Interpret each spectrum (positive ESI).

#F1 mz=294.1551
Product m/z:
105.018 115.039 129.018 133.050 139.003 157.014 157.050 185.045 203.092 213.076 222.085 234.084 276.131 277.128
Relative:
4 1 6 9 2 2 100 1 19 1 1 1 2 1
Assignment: Triethyl citrate, C12H20O7, [M+NH4]+, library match (level 2). SMILES C(O)(CC(=O)OCC)(CC(=O)OCC)C(=O)OCC. Observed at 6.8 min.
Assigned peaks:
105.018 = C3H5O4+ loss of C9H19NO3
115.039 = C5H7O3+ loss of C7H17NO4
129.018 = C5H5O4+ loss of C7H19NO3
133.050 = C5H9O4+ loss of C7H15NO3
157.050 = C7H9O4+ loss of C5H15NO3
203.092 = C9H15O5+ loss of C3H9NO2

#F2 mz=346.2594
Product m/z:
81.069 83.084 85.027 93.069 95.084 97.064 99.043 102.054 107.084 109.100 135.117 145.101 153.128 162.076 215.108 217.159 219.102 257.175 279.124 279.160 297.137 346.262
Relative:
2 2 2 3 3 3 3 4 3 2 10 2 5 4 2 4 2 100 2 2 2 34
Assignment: Composition C18H36NO5+; not identified further. Observed at 7.4 min.
Assigned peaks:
135.117 = C10H15+
153.128 = C10H17O+ loss of C8H19NO4
257.175 = C14H25O4+ loss of C4H11NO
346.262 = precursor

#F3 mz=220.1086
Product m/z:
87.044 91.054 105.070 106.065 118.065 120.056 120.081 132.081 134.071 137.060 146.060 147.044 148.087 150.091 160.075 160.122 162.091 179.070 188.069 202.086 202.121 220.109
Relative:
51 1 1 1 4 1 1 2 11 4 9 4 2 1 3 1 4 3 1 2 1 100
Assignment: C11H14N3O2+; most likely C11H13N3O2 as [M+H]+. No structure assigned. Observed at 6.7 min.
Assigned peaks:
87.044 = C4H7O2+ loss of C7H7N3
118.065 = C8H8N+ loss of C3H6N2O2
132.081 = C9H10N+ loss of C2H4N2O2
134.071 = C7H8N3+ loss of C4H6O2
137.060 = C8H9O2+ loss of C3H5N3
146.060 = C9H8NO+ loss of C2H6N2O
147.044 = C9H7O2+ loss of C2H7N3
160.075 = C10H10NO+ loss of CH4N2O
162.091 = C10H12NO+ loss of CH2N2O
220.109 = precursor

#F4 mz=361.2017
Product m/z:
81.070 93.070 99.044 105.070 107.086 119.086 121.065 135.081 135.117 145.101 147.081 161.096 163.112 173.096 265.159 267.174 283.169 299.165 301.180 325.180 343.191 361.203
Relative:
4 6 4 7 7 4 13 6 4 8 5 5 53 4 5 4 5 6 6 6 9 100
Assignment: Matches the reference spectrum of Cortisone. Formula C21H28O5, ion [M+H]+, structure O=C(CO)C1(O)CCC2C3CCC4=CC(=O)CCC4(C)C3C(=O)CC21C. Observed at 6.6 min.
Assigned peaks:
81.070 = C6H9+
93.070 = C7H9+
105.070 = C8H9+
107.086 = C8H11+
119.086 = C9H11+
121.065 = C8H9O+
135.081 = C9H11O+
135.117 = C10H15+
145.101 = C11H13+
147.081 = C10H11O+
161.096 = C11H13O+
163.112 = C11H15O+ loss of C10H14O4
173.096 = C12H13O+ loss of C9H16O4
265.159 = C19H21O+ loss of C2H8O4
267.174 = C19H23O+ loss of C2H6O4
283.169 = C19H23O2+ loss of C2H6O3
299.165 = C19H23O3+ loss of C2H6O2
301.180 = C19H25O3+ (piece *C1(O)CCC2C3CCC4=CC(=O)CCC4(C)C3C(=O)CC21C)
325.180 = C21H25O3+ loss of 2 H2O
343.191 = C21H27O4+ loss of H2O
361.203 = precursor

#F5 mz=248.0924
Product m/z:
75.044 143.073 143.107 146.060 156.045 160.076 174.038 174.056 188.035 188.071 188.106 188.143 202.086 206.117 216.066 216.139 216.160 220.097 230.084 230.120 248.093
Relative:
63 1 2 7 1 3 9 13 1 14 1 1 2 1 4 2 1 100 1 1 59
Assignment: C13H14NO4+; most likely C13H13NO4 as [M+H]+. No structure assigned. Observed at 5.3 min.
Assigned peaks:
75.044 = C3H7O2+ loss of C10H7NO2
146.060 = C9H8NO+ loss of C4H6O3
174.056 = C10H8NO2+ loss of C3H6O2
188.071 = C11H10NO2+ loss of C2H4O2
220.097 = C12H14NO3+ loss of CO
248.093 = precursor
Chance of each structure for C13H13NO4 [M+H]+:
COC(OC)c1cc(C(=O)O)nc2ccccc12 (in silico), p=13%
not listed, p=87%

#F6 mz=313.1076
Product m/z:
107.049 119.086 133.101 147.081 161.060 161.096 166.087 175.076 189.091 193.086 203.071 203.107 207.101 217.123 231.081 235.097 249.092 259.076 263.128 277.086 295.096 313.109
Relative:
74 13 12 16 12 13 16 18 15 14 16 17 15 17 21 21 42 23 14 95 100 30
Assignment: Composition C18H17O5+; not identified further. Observed at 5.7 min.
Assigned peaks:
107.049 = C7H7O+
119.086 = C9H11+ loss of C9H6O5
147.081 = C10H11O+ loss of C8H6O4
161.060 = C10H9O2+ loss of C8H8O3
161.096 = C11H13O+ loss of C7H4O4
175.076 = C11H11O2+ loss of C7H6O3
189.091 = C12H13O2+ loss of C6H4O3
193.086 = C11H13O3+ loss of C7H4O2
203.071 = C12H11O3+ loss of C6H6O2
231.081 = C17H11O+ loss of CH6O4
249.092 = C17H13O2+ loss of CH2O2 + H2O
259.076 = C18H11O2+ loss of 3 H2O
277.086 = C18H13O3+ loss of 2 H2O
295.096 = C18H15O4+ loss of H2O
313.109 = precursor

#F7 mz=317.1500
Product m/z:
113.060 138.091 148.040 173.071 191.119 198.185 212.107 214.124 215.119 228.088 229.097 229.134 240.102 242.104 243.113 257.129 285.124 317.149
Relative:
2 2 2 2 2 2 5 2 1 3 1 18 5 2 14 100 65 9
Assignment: Composition C17H21N2O4+; not identified further. Observed at 6.9 min.
Assigned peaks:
212.107 = C14H14NO+ loss of C3H7NO3
229.134 = C14H17N2O+ loss of C3H4O3
240.102 = C15H14NO2+ loss of C2H7NO2
243.113 = C14H15N2O2+ loss of C3H6O2
257.129 = C15H17N2O2+ loss of C2H4O2
285.124 = C16H17N2O3+ loss of CH4O
317.149 = precursor

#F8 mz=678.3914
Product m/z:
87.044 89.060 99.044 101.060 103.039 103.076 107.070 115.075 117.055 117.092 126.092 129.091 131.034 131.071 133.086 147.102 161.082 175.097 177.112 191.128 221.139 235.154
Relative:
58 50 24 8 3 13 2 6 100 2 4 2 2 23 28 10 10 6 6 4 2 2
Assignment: C29H60NO16+; most likely C29H56O16 as [M+NH4]+. No structure assigned. Observed at 6.3 min.
Assigned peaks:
87.044 = C4H7O2+
89.060 = C4H9O2+
99.044 = C5H7O2+
101.060 = C5H9O2+
103.076 = C5H11O2+
115.075 = C6H11O2+
117.055 = C5H9O3+
131.071 = C6H11O3+
147.102 = C7H15O3+
161.082 = C7H13O4+
175.097 = C8H15O4+
177.112 = C8H17O4+
Chance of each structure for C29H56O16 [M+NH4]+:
COC(=O)CCOCCOCCOCCOCCOCCOCCOCCOCCOCCOCCOCCOCC(=O)OC, p=37%
COC(=O)CCOCCOCCOCCOCCOCCOCCOCCOCCOCCOCCOCCOCCC(=O)O, p=25%
CC(=O)OCCOCCOCCOCCOCCOCCOCCOCCOCCOCCOCCOCCOCCC(=O)O, p=7%
COC(=O)COCCOCCOCCOCCOCCOCCOCCOCCOCCOCCOCCOCCOC(C)=O, p=4%
not listed, p=27%

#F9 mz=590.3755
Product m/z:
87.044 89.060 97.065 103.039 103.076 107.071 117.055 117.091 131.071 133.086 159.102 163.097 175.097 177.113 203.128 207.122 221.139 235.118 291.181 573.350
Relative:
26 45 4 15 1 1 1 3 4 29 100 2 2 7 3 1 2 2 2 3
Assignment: C26H56NO13+; most likely C26H52O13 as [M+NH4]+. No structure assigned. Class: Carboxylic acids and derivatives. Observed at 6.8 min.
Assigned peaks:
87.044 = C4H7O2+
89.060 = C4H9O2+
97.065 = C6H9O+
103.039 = C4H7O3+
159.102 = C8H15O3+
177.113 = C8H17O4+
Chance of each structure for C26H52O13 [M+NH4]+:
CCCCOC(=O)COCCOCCOCCOCCOCCOCCOCCOCCOCCOCCO (in silico), p=14%
not listed, p=86%

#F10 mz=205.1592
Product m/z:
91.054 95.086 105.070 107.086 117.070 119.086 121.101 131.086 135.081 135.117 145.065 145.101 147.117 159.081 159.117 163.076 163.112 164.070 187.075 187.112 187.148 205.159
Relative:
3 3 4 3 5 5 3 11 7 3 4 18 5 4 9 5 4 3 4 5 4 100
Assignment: Composition C14H21O+; not identified further. Observed at 6.5 min.
Assigned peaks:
91.054 = C7H7+ loss of C7H14O
95.086 = C7H11+ loss of C7H10O
105.070 = C8H9+ loss of C6H12O
107.086 = C8H11+ loss of C6H10O
117.070 = C9H9+ loss of C5H12O
119.086 = C9H11+ loss of C5H10O
121.101 = C9H13+ loss of C5H8O
131.086 = C10H11+ loss of C4H10O
135.081 = C9H11O+ loss of C5H10
135.117 = C10H15+ loss of C4H6O
145.101 = C11H13+ loss of C3H8O
147.117 = C11H15+ loss of C3H6O
159.117 = C12H15+ loss of C2H6O
163.112 = C11H15O+ loss of C3H6
187.148 = C14H19+ loss of H2O
205.159 = precursor

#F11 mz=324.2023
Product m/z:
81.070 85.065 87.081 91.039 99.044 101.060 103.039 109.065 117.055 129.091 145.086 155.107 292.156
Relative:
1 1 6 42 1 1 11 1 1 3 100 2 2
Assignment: C14H30NO7+; most likely C14H26O7 as [M+NH4]+. No structure assigned. Observed at 7.1 min.
Assigned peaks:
87.081 = C5H11O+
91.039 = C3H7O3+
103.039 = C4H7O3+
145.086 = C7H13O3+ loss of C7H17NO4

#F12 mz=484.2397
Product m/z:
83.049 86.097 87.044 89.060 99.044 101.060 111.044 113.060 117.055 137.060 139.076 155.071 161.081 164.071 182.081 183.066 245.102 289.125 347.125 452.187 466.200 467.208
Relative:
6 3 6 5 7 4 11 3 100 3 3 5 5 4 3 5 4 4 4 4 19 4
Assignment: C20H38NO12+; most likely C20H34O12 as [M+NH4]+. No structure assigned. Class: Carboxylic acids and derivatives. Observed at 5.2 min.
Assigned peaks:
83.049 = C5H7O+
87.044 = C4H7O2+
89.060 = C4H9O2+
99.044 = C5H7O2+
111.044 = C6H7O2+
117.055 = C5H9O3+
155.071 = C8H11O3+
161.081 = C7H13O4+
183.066 = C9H11O4+
245.102 = C11H17O6+

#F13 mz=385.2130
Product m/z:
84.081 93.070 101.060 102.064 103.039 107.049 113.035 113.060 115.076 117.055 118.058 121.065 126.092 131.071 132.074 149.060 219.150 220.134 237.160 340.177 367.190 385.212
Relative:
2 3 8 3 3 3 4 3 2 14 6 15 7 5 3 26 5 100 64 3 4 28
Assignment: Composition C22H29N2O4+; not identified further. Observed at 5.8 min.
Assigned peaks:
101.060 = C5H9O2+
117.055 = C5H9O3+
121.065 = C8H9O+
126.092 = C7H12NO+
131.071 = C6H11O3+
149.060 = C9H9O2+
219.150 = C13H19N2O+ loss of C9H10O3
220.134 = C13H18NO2+ loss of C9H11NO2
237.160 = C13H21N2O2+ loss of C9H8O2
385.212 = precursor

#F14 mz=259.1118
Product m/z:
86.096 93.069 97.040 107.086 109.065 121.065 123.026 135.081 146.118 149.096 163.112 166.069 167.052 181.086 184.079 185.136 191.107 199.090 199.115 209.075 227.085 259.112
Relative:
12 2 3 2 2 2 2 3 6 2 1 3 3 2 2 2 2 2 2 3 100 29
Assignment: [M+H]+ of C11H18N2O3S; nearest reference C(CCCC1SCC2NC(=O)NC21)C(=O)OC, or a close isomer. Observed at 5.1 min.
Assigned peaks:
97.040 = C4H5N2O+ loss of C7H14O2S
123.026 = C7H7S+ loss of C4H12N2O3
166.069 = C9H12NS+ loss of C2H7NO3
167.052 = C9H11OS+ loss of C2H8N2O2
184.079 = C9H14NOS+ loss of C2H5NO2
199.090 = C9H15N2OS+ loss of C2H4O2
209.075 = C10H13N2OS+ loss of CH6O2
227.085 = C10H15N2O2S+ loss of CH4O
259.112 = precursor

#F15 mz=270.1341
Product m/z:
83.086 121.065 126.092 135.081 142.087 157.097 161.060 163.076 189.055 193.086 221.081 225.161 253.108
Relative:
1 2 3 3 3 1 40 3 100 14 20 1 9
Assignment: C13H20NO5+; most likely C13H16O5 as [M+NH4]+. No structure assigned. Observed at 6.6 min.
Assigned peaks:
161.060 = C10H9O2+ loss of C3H11NO3
189.055 = C11H9O3+ loss of C2H11NO2
193.086 = C11H13O3+ loss of C2H7NO2
221.081 = C12H13O4+ loss of CH7NO
253.108 = C13H17O5+ loss of NH3
Chance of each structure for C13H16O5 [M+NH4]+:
dimethyl 2-[(3-methoxyphenyl)methyl]propanedioate, COC(=O)C(Cc1cccc(OC)c1)C(=O)OC, p=48%
not listed, p=52%

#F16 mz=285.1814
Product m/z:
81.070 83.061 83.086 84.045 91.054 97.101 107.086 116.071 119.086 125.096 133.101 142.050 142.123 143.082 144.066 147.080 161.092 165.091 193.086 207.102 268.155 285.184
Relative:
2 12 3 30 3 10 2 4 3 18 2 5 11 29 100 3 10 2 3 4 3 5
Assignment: C14H25N2O4+; most likely C14H24N2O4 as [M+H]+. No structure assigned. Observed at 6.1 min.
Assigned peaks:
83.061 = C4H7N2+
84.045 = C4H6NO+
97.101 = C7H13+ loss of C7H12N2O4
116.071 = C5H10NO2+ loss of C9H15NO2
125.096 = C8H13O+ loss of C6H12N2O3
142.050 = C6H8NO3+ loss of C8H17NO
142.123 = C8H16NO+ loss of C6H9NO3
143.082 = C6H11N2O2+ loss of C8H14O2
144.066 = C6H10NO3+ loss of C8H15NO
161.092 = C6H13N2O3+ loss of C8H12O
285.184 = precursor
Chance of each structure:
CCCCCC=CC(=O)NC(CCC(N)=O)C(=O)OC as [M+H]+ (in silico), p=15%
CCCCCC(O)CC(=O)NC(CCC(N)=O)C(=O)OC as [M+H-H2O]+ (in silico), p=5%
not listed, p=80%

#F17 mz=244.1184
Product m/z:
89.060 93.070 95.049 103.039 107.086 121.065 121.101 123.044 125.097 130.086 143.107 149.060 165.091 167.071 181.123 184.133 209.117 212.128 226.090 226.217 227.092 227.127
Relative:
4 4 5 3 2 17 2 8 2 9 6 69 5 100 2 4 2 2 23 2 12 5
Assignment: Composition C11H18NO5+; not identified further. Observed at 5.9 min.
Assigned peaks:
89.060 = C4H9O2+ loss of C7H9NO3
95.049 = C6H7O+ loss of C5H11NO4
121.065 = C8H9O+ loss of C3H9NO4
123.044 = C7H7O2+ loss of C4H11NO3
143.107 = C8H15O2+ loss of C3H3NO3
149.060 = C9H9O2+ loss of C2H9NO3
165.091 = C10H13O2+ loss of CH5NO3
167.071 = C9H11O3+ loss of C2H7NO2
227.092 = C11H15O5+ loss of NH3

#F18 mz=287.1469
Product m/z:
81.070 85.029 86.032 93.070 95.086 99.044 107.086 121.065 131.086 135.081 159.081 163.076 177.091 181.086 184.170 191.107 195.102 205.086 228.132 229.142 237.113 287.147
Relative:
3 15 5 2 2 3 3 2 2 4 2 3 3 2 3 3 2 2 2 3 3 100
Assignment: C12H24NaO6+; most likely C12H24O6 as [M+Na]+. No structure assigned. Another ion of the same compound would help confirm this. Observed at 5.9 min.
Assigned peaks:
81.070 = C6H9+
85.029 = C4H5O2+
93.070 = C7H9+ loss of C5H15NaO6
95.086 = C7H11+ loss of C5H13NaO6
99.044 = C5H7O2+ loss of C7H17NaO4
107.086 = C8H11+ loss of C4H13NaO6
121.065 = C8H9O+ loss of C4H15NaO5
131.086 = C10H11+ loss of C2H13NaO6
135.081 = C9H11O+ loss of C3H13NaO5
159.081 = C11H11O+ loss of CH13NaO5
163.076 = C10H11O2+ loss of C2H13NaO4
177.091 = C11H13O2+ loss of CH11NaO4
181.086 = C10H13O3+ loss of C2H11NaO3
191.107 = C12H15O2+ loss of H9NaO4
195.102 = C11H15O3+ loss of CH9NaO3
229.142 = C10H22NaO4+ loss of C2H2O2
287.147 = precursor

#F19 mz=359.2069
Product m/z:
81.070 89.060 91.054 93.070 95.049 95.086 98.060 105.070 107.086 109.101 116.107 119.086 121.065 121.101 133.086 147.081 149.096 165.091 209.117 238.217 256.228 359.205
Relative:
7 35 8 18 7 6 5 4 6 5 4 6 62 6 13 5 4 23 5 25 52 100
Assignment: C18H31O7+; most likely C18H30O7 as [M+H]+. No structure assigned. Observed at 6.6 min.
Assigned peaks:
81.070 = C6H9+
89.060 = C4H9O2+
91.054 = C7H7+
93.070 = C7H9+
95.049 = C6H7O+
95.086 = C7H11+
105.070 = C8H9+
107.086 = C8H11+
109.101 = C8H13+
119.086 = C9H11+
121.065 = C8H9O+
121.101 = C9H13+
147.081 = C10H11O+
149.096 = C10H13O+
165.091 = C10H13O2+ loss of C8H18O5
209.117 = C12H17O3+ loss of C6H14O4
359.205 = precursor
Chance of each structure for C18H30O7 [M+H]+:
OCCOCCOCCOCCOCCOCCOc1ccccc1, p=44%
O=C1CCC2C1CC1OCCOCCOCCOCCOCCOC12, p=3%
not listed, p=53%

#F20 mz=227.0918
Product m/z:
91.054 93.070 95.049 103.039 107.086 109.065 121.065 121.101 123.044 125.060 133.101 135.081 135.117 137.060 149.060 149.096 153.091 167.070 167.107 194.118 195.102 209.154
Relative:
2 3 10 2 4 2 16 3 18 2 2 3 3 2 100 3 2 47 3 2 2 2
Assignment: C11H15O5+; most likely C11H14O5 as [M+H]+. No structure assigned. Observed at 5.8 min.
Assigned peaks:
95.049 = C6H7O+ loss of C5H8O4
107.086 = C8H11+ loss of C3H4O5
121.065 = C8H9O+ loss of C3H6O4
123.044 = C7H7O2+ loss of C4H8O3
149.060 = C9H9O2+ loss of C2H6O3
167.070 = C9H11O3+ loss of C2H4O2

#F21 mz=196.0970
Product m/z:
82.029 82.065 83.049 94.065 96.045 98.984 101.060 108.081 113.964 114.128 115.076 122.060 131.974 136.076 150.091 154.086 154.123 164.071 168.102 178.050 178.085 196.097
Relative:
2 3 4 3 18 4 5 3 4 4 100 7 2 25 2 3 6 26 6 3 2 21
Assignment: Composition C10H14NO3+; not identified further. Observed at 5.0 min.
Assigned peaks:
83.049 = C5H7O+ loss of C5H7NO2
96.045 = C5H6NO+ loss of C5H8O2
101.060 = C5H9O2+ loss of C5H5NO
115.076 = C6H11O2+ loss of C4H3NO
122.060 = C7H8NO+ loss of C3H6O2
136.076 = C8H10NO+ loss of C2H4O2
164.071 = C9H10NO2+ loss of CH4O
168.102 = C9H14NO2+ loss of CO
196.097 = precursor

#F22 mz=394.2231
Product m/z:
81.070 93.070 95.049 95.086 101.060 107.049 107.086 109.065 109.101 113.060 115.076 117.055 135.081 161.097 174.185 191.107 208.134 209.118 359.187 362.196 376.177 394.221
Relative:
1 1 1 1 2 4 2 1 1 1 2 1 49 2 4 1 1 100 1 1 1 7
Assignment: Composition C21H32NO6+; not identified further. Observed at 6.7 min.
Assigned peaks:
135.081 = C9H11O+
209.118 = C12H17O3+ loss of C9H15NO3
394.221 = precursor

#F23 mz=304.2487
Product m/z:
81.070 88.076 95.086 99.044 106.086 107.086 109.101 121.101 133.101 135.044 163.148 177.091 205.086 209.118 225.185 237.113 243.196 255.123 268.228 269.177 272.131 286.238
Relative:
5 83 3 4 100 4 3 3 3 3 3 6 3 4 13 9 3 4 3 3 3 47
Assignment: C16H34NO4+; most likely C16H33NO4 as [M+H]+. No structure assigned. Observed at 6.7 min.
Assigned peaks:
81.070 = C6H9+
88.076 = C4H10NO+
106.086 = C4H12NO2+ loss of C12H22O2
225.185 = C14H25O2+ loss of C2H9NO2
286.238 = C16H32NO3+ loss of H2O
Chance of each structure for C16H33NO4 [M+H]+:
O=C(CCCCCCCCCCCO)N(CCO)CCO (in silico), p=9%
O=C(CCCCCCCCCCCO)OCCNCCO (in silico), p=3%
not listed, p=88%

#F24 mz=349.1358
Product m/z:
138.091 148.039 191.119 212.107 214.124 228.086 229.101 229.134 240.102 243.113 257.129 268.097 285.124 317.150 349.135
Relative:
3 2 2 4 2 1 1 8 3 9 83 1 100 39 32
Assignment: No confident match or formula. Observed at 7.0 min.

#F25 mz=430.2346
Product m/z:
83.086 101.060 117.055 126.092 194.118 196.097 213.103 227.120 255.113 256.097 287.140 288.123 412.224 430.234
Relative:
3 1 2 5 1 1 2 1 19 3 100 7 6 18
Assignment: Composition C23H32N3O5+; not identified further. Observed at 5.4 min.
Assigned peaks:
126.092 = C7H12NO+
255.113 = C15H15N2O2+ loss of C8H17NO3
287.140 = C16H19N2O3+ loss of C7H13NO2
288.123 = C16H18NO4+ loss of C7H14N2O
412.224 = C23H30N3O4+ loss of H2O
430.234 = precursor

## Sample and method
Source given for the study: environmental samples
Acquired on: Q Exactive
Study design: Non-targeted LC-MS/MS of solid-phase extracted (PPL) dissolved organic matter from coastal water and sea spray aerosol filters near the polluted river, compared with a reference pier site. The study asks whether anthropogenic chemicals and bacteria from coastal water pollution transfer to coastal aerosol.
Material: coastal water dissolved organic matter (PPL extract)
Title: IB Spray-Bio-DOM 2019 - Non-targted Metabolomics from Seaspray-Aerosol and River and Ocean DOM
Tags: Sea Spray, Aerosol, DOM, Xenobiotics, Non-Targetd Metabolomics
